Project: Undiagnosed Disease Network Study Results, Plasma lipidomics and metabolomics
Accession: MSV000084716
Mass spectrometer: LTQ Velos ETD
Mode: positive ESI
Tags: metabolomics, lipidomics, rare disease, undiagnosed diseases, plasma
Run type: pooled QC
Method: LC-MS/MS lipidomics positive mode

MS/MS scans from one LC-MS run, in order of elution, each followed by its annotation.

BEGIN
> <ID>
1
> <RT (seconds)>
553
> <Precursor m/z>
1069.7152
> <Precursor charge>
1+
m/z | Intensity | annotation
546.3541 | 45 | 
487.2800 | 100 | 
146.9821 | 3 | 
104.1070 | 49 | C5H14NO+
END
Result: Composition C52H108N2NaO14P2+; not identified further. Estimated probability 0.99.

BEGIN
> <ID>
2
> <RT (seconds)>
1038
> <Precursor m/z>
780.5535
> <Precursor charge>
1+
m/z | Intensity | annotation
721.4897 | 17 | 
720.4951 | 41 | C41H71NO7P+ (loss of C3H8O)
719.4874 | 4 | 
596.5030 | 6 | 
184.0234 | 100 | C7H6NO5+
END
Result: Ion C44H79NO8P+, likely [M+H]+ of C44H78NO8P; structure open. Estimated probability 0.91.

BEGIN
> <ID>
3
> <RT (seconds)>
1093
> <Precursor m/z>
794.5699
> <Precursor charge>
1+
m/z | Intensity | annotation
735.5322 | 18 | C43H76O7P+ (loss of C2H5NO)
734.5704 | 18 | 
184.0372 | 100 | C4H11NO5P+
END
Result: Ion C45H81NO8P+, likely [M+H]+ of C45H80NO8P; structure open. Estimated probability 0.90.
